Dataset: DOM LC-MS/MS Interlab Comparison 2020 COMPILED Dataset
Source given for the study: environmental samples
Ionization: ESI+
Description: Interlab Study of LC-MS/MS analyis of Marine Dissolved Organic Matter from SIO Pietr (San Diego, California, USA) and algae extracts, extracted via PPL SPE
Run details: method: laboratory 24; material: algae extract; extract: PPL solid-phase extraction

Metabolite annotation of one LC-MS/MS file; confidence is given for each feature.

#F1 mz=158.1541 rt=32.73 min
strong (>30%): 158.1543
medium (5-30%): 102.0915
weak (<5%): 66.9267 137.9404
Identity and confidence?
Likely formula C9H19NO ([M+H]+, ion C9H20NO+). (p = 0.93).
Peak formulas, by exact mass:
158.1543 precursor
102.0915 C5H12NO+

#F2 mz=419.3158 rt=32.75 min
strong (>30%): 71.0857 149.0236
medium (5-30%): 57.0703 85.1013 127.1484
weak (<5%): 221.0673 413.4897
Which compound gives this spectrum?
The ion is best explained as C26H43O4+.
Peak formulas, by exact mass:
149.0236 C8H5O3+
127.1484 C9H19+
85.1013 C6H13+
71.0857 C5H11+
57.0703 C4H9+

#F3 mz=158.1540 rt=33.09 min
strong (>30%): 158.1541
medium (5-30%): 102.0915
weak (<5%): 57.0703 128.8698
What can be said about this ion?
Likely formula C9H19NO ([M+H]+, ion C9H20NO+). (p = 0.95).
Peak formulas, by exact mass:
158.1541 precursor
102.0915 C5H12NO+
57.0703 C4H9+
Ranked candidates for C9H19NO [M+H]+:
N-tert-butyl-2,2-dimethylpropanamide, CC(C)(C)NC(=O)C(C)(C)C: 0.13
N,N-dibutylformamide, CCCCN(C=O)CCCC: 0.03
none of these: 0.84

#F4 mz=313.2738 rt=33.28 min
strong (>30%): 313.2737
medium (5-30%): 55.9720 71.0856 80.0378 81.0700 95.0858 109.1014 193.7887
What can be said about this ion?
Composition C19H37O3+; not identified further. (p = 0.97).
Peak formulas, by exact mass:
313.2737 precursor
109.1014 C8H13+
95.0858 C7H11+
81.0700 C6H9+
71.0856 C5H11+

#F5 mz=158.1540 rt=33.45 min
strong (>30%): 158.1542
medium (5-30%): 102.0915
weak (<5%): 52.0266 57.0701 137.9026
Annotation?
Likely formula C9H19NO ([M+H]+, ion C9H20NO+). (p = 0.94).
Peak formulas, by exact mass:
158.1542 precursor
102.0915 C5H12NO+
57.0701 C4H9+
Ranked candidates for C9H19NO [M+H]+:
N,N-dibutylformamide, CCCCN(C=O)CCCC: 0.30
none of these: 0.70

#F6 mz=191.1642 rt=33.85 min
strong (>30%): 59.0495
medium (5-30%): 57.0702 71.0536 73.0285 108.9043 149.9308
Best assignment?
Likely formula C10H22O3 ([M+H]+, ion C10H23O3+). Likely class: Organooxygen compounds. (p = 0.97).
Peak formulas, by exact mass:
73.0285 C3H5O2+
59.0495 C3H7O+
57.0702 C4H9+
Ranked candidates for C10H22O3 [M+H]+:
1-(1-butoxypropan-2-yloxy)propan-2-ol, CCCCOCC(C)OCC(C)O: 0.19
2-(2-butoxypropoxy)propan-1-ol, CCCCOC(C)COC(C)CO: 0.03
none of these: 0.78

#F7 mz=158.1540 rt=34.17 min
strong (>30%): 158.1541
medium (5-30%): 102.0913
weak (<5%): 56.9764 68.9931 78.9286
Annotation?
Likely formula C9H19NO ([M+H]+, ion C9H20NO+). (p = 0.93).
Peak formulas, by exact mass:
158.1541 precursor
102.0913 C5H12NO+

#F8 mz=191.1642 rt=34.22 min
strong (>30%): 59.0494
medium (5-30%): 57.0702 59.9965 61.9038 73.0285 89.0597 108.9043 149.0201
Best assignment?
Likely formula C10H22O3 ([M+H]+, ion C10H23O3+). Likely class: Organooxygen compounds. (p = 0.96).
Peak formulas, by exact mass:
89.0597 C4H9O2+
73.0285 C3H5O2+
59.0494 C3H7O+
57.0702 C4H9+
Ranked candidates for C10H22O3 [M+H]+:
1-(1-butoxypropan-2-yloxy)propan-2-ol, CCCCOCC(C)OCC(C)O: 0.19
2-(2-butoxypropoxy)propan-1-ol, CCCCOC(C)COC(C)CO: 0.03
none of these: 0.78

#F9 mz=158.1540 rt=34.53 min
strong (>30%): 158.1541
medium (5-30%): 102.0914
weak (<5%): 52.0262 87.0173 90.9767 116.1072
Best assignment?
Likely formula C9H19NO ([M+H]+, ion C9H20NO+). (p = 0.92).
Peak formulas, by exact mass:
158.1541 precursor
116.1072 C6H14NO+
102.0914 C5H12NO+

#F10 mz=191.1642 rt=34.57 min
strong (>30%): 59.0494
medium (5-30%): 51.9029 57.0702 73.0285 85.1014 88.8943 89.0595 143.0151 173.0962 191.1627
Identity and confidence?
Likely formula C10H22O3 ([M+H]+, ion C10H23O3+). Likely class: Organooxygen compounds. (p = 0.97).
Peak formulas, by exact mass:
191.1627 precursor
89.0595 C4H9O2+
85.1014 C6H13+
73.0285 C3H5O2+
59.0494 C3H7O+
57.0702 C4H9+

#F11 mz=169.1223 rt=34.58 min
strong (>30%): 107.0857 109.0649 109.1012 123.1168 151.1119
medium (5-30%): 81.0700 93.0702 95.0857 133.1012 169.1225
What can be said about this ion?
Likely formula C10H16O2 ([M+H]+, ion C10H17O2+). (p = 0.94).
Peak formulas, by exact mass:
169.1225 precursor
151.1119 C10H15O+
133.1012 C10H13+
123.1168 C9H15+
109.1012 C8H13+
109.0649 C7H9O+
107.0857 C8H11+
95.0857 C7H11+
93.0702 C7H9+
81.0700 C6H9+

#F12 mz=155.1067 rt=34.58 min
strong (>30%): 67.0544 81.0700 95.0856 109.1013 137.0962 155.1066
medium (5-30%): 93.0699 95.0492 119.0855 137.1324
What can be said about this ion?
Likely formula C9H14O2 ([M+H]+, ion C9H15O2+). (p = 0.82).
Peak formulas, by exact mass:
155.1066 precursor
137.0962 C9H13O+
119.0855 C9H11+
109.1013 C8H13+
95.0856 C7H11+
95.0492 C6H7O+
93.0699 C7H9+
81.0700 C6H9+
67.0544 C5H7+
Ranked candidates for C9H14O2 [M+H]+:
5-pent-1-enyloxolan-2-one, CCCC=CC1CCC(=O)O1: 0.11
none of these: 0.89

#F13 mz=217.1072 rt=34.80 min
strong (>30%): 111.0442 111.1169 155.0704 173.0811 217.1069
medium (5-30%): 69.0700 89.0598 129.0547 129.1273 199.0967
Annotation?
Best ion formula, uncertain: C10H17O5+. (p = 0.82).
Peak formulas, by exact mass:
217.1069 precursor
199.0967 C10H15O4+
173.0811 C8H13O4+
155.0704 C8H11O3+
129.1273 C8H17O+
129.0547 C6H9O3+
111.1169 C8H15+
111.0442 C6H7O2+
89.0598 C4H9O2+
69.0700 C5H9+

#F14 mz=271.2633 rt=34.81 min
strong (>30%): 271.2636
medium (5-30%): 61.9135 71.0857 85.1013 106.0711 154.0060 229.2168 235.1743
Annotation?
Likely formula C17H34O2 ([M+H]+, ion C17H35O2+). Likely class: Fatty Acyls. (p = 0.95).
Peak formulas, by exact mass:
271.2636 precursor
229.2168 C14H29O2+
85.1013 C6H13+
71.0857 C5H11+
Ranked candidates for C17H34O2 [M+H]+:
Isopropyl myristate, CCCCCCCCCCCCCC(=O)OC(C)C: 0.49
Methyl hexadecanoate, CCCCCCCCCCCCCCCC(=O)OC: 0.04
Propyl tetradecanoate, CCCCCCCCCCCCCC(=O)OCCC: 0.04
none of these: 0.43

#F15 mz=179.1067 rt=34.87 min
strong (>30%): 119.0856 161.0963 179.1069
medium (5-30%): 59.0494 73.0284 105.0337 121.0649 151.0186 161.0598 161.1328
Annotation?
Composition C11H15O2+; not identified further. (p = 1.00).
Peak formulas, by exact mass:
179.1069 precursor
161.0963 C11H13O+
121.0649 C8H9O+
119.0856 C9H11+
105.0337 C7H5O+
73.0284 C3H5O2+
59.0494 C3H7O+

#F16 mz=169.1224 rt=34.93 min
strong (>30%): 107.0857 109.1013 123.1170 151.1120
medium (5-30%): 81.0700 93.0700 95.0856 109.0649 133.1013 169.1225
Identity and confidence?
Likely formula C10H16O2 ([M+H]+, ion C10H17O2+). (p = 0.97).
Peak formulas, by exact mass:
169.1225 precursor
151.1120 C10H15O+
133.1013 C10H13+
123.1170 C9H15+
109.1013 C8H13+
109.0649 C7H9O+
107.0857 C8H11+
95.0856 C7H11+
93.0700 C7H9+
81.0700 C6H9+

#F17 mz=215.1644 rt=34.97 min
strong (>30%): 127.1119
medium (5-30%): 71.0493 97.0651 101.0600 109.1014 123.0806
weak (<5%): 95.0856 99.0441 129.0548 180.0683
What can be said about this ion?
Likely formula C12H22O3 ([M+H]+, ion C12H23O3+). (p = 0.90).
Peak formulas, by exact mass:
127.1119 C8H15O+
109.1014 C8H13+
101.0600 C5H9O2+
97.0651 C6H9O+
95.0856 C7H11+
71.0493 C4H7O+

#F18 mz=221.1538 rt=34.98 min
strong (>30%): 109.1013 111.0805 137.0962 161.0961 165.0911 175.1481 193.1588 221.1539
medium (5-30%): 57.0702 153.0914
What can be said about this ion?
Composition C14H21O2+; not identified further. (p = 1.00).
Peak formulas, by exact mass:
221.1539 precursor
193.1588 C13H21O+
175.1481 C13H19+
165.0911 C10H13O2+
161.0961 C11H13O+
153.0914 C9H13O2+
137.0962 C9H13O+
111.0805 C7H11O+
109.1013 C8H13+
57.0702 C4H9+

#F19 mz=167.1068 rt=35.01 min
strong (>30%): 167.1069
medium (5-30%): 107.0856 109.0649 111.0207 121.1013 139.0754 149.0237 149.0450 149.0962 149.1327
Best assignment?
Composition C10H15O2+; not identified further. (p = 1.00).
Peak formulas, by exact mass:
167.1069 precursor
149.0962 C10H13O+
139.0754 C8H11O2+
109.0649 C7H9O+
107.0856 C8H11+

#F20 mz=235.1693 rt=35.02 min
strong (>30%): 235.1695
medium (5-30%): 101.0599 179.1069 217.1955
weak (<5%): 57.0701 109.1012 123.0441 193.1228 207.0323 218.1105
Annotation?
Likely formula C15H22O2 ([M+H]+, ion C15H23O2+). (p = 0.93).
Peak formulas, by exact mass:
235.1695 precursor
193.1228 C12H17O2+
179.1069 C11H15O2+
123.0441 C7H7O2+
109.1012 C8H13+
101.0599 C5H9O2+
57.0701 C4H9+

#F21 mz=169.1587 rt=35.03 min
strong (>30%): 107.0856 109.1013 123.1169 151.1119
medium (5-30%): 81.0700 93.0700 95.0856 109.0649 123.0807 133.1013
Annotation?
Likely formula C11H20O ([M+H]+, ion C11H21O+). (p = 0.90).
Peak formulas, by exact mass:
123.1169 C9H15+
109.1013 C8H13+
107.0856 C8H11+
95.0856 C7H11+
81.0700 C6H9+

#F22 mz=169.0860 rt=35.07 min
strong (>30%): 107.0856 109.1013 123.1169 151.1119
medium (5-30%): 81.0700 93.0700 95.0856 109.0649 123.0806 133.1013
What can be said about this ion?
Likely formula C9H12O3 ([M+H]+, ion C9H13O3+). (p = 0.92).
Peak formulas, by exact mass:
123.0806 C8H11O+
109.0649 C7H9O+
107.0856 C8H11+
95.0856 C7H11+
93.0700 C7H9+
81.0700 C6H9+

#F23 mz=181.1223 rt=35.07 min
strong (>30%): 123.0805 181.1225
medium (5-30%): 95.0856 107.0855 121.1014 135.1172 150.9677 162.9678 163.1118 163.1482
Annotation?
Composition C11H17O2+; not identified further. (p = 1.00).
Peak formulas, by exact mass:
181.1225 precursor
163.1118 C11H15O+
135.1172 C10H15+
123.0805 C8H11O+
107.0855 C8H11+
95.0856 C7H11+
Ranked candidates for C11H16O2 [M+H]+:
Dihydroactinidiolide, CC1(C)CCCC2(C)OC(=O)C=C12: 0.10
CC1=C(C)C2(C)CC(=O)OC2(C)C1: 0.04
none of these: 0.86

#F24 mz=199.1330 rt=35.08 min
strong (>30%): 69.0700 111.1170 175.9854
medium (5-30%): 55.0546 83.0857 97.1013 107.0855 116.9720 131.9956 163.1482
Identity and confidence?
Composition C11H19O3+; not identified further. (p = 0.99).
Peak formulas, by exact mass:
111.1170 C8H15+
107.0855 C8H11+
97.1013 C7H13+
83.0857 C6H11+
69.0700 C5H9+
55.0546 C4H7+

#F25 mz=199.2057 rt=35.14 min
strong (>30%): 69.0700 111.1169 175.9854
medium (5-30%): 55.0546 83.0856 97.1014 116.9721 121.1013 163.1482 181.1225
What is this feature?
Likely formula C13H26O ([M+H]+, ion C13H27O+). (p = 0.95).
Peak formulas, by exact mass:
111.1169 C8H15+
97.1014 C7H13+
83.0856 C6H11+
69.0700 C5H9+
55.0546 C4H7+

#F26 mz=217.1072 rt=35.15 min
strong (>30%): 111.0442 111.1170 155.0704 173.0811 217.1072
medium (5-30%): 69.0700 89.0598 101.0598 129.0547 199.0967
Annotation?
Best ion formula, uncertain: C10H17O5+. (p = 0.82).
Peak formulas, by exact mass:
217.1072 precursor
199.0967 C10H15O4+
173.0811 C8H13O4+
155.0704 C8H11O3+
129.0547 C6H9O3+
111.1170 C8H15+
111.0442 C6H7O2+
101.0598 C5H9O2+
89.0598 C4H9O2+
69.0700 C5H9+

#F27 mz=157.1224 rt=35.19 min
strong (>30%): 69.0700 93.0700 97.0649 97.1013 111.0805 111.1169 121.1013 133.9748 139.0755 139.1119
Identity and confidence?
Likely formula C9H16O2 ([M+H]+, ion C9H17O2+). Likely class: Lactones. (p = 0.93).
Peak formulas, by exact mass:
139.1119 C9H15O+
111.1169 C8H15+
111.0805 C7H11O+
97.1013 C7H13+
97.0649 C6H9O+
93.0700 C7H9+
69.0700 C5H9+
Ranked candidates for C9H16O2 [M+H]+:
Delta-nonalactone, CCCCC1CCCC(=O)O1: 0.10
Allyl hexanoate, C=CCOC(=O)CCCCC: 0.08
Hept-trans-2-en-1-yl acetate, CCCCC=CCOC(C)=O: 0.06
8-ethyloxocan-2-one, CCC1CCCCCC(=O)O1: 0.06
-Nonanolactone, CCCCCC1CCC(=O)O1: 0.05
none of these: 0.65

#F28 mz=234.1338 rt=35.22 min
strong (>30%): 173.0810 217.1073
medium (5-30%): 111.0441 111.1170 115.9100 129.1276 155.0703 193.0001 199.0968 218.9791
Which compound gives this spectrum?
Composition C10H20NO5+; not identified further. (p = 1.00).
Peak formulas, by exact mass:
217.1073 C10H17O5+
199.0968 C10H15O4+
173.0810 C8H13O4+
155.0703 C8H11O3+
129.1276 C8H17O+
111.1170 C8H15+
111.0441 C6H7O2+

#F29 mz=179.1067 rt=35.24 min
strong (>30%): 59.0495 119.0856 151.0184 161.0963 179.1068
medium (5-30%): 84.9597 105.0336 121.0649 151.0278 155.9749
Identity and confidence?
Likely formula C11H14O2 ([M+H]+, ion C11H15O2+). (p = 0.90).
Peak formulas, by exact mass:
179.1068 precursor
161.0963 C11H13O+
121.0649 C8H9O+
119.0856 C9H11+
105.0336 C7H5O+
59.0495 C3H7O+

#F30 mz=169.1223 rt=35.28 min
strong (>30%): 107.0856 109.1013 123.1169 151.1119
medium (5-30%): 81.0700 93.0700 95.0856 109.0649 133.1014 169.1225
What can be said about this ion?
Likely formula C10H16O2 ([M+H]+, ion C10H17O2+). (p = 0.97).
Peak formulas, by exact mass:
169.1225 precursor
151.1119 C10H15O+
133.1014 C10H13+
123.1169 C9H15+
109.1013 C8H13+
109.0649 C7H9O+
107.0856 C8H11+
95.0856 C7H11+
93.0700 C7H9+
81.0700 C6H9+

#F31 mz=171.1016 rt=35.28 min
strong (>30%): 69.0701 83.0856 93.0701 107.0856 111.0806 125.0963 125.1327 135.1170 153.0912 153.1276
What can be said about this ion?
Composition C9H15O3+; not identified further. (p = 1.00).
Peak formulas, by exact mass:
153.0912 C9H13O2+
125.0963 C8H13O+
111.0806 C7H11O+
107.0856 C8H11+
93.0701 C7H9+
83.0856 C6H11+
69.0701 C5H9+

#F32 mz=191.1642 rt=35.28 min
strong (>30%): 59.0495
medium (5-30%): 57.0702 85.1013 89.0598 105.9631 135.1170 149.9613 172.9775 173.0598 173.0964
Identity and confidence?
Likely formula C10H22O3 ([M+H]+, ion C10H23O3+). (p = 0.94).
Peak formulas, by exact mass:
89.0598 C4H9O2+
85.1013 C6H13+
59.0495 C3H7O+
57.0702 C4H9+

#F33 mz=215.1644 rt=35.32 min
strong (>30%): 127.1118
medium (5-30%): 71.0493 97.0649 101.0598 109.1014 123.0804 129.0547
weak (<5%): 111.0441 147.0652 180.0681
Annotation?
Likely formula C12H22O3 ([M+H]+, ion C12H23O3+). (p = 0.93).
Peak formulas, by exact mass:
129.0547 C6H9O3+
127.1118 C8H15O+
111.0441 C6H7O2+
109.1014 C8H13+
101.0598 C5H9O2+
97.0649 C6H9O+
71.0493 C4H7O+

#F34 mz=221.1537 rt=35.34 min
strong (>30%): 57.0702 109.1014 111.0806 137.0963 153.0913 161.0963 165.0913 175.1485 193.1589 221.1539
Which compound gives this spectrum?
Composition C14H21O2+; not identified further. (p = 1.00).
Peak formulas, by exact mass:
221.1539 precursor
193.1589 C13H21O+
175.1485 C13H19+
165.0913 C10H13O2+
161.0963 C11H13O+
153.0913 C9H13O2+
137.0963 C9H13O+
111.0806 C7H11O+
109.1014 C8H13+
57.0702 C4H9+

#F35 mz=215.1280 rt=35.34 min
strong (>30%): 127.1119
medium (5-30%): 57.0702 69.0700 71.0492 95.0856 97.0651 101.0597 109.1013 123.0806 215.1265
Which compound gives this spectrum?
Likely formula C11H18O4 ([M+H]+, ion C11H19O4+). (p = 0.95).
Peak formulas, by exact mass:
215.1265 precursor
127.1119 C8H15O+
123.0806 C8H11O+
109.1013 C8H13+
101.0597 C5H9O2+
97.0651 C6H9O+
95.0856 C7H11+
71.0492 C4H7O+
69.0700 C5H9+
57.0702 C4H9+

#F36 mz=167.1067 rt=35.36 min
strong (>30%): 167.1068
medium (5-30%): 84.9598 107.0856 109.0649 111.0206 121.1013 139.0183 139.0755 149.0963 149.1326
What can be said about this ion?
Composition C10H15O2+; not identified further. (p = 1.00).
Peak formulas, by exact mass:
167.1068 precursor
149.0963 C10H13O+
139.0755 C8H11O2+
109.0649 C7H9O+
107.0856 C8H11+
Ranked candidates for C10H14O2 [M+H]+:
Nepetalactone, CC1=COC(=O)C2C(C)CCC12: 0.24
2,2-dimethyl-3-oxobicyclo[2.2.1]heptane-1-carbaldehyde, CC1(C)C(=O)C2CCC1(C=O)C2: 0.11
Oxocamphor, CC1(C)C2CCC1(C=O)C(=O)C2: 0.09
1,4-Epidioxy-p-mentha-2,8-diene, C=C(C)C12C=CC(C)(CC1)OO2: 0.04
none of these: 0.52

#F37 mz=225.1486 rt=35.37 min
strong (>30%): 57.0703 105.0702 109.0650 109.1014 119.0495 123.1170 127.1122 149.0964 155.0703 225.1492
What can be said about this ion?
Likely formula C13H20O3 ([M+H]+, ion C13H21O3+). (p = 0.93).
Peak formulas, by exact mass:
225.1492 precursor
155.0703 C8H11O3+
149.0964 C10H13O+
127.1122 C8H15O+
123.1170 C9H15+
119.0495 C8H7O+
109.1014 C8H13+
109.0650 C7H9O+
105.0702 C8H9+
57.0703 C4H9+

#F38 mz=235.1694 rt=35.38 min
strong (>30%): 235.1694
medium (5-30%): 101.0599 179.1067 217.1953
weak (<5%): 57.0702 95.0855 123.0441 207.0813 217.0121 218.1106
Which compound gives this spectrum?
Likely formula C15H22O2 ([M+H]+, ion C15H23O2+). (p = 0.98).
Peak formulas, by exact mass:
235.1694 precursor
179.1067 C11H15O2+
123.0441 C7H7O2+
101.0599 C5H9O2+
95.0855 C7H11+
57.0702 C4H9+
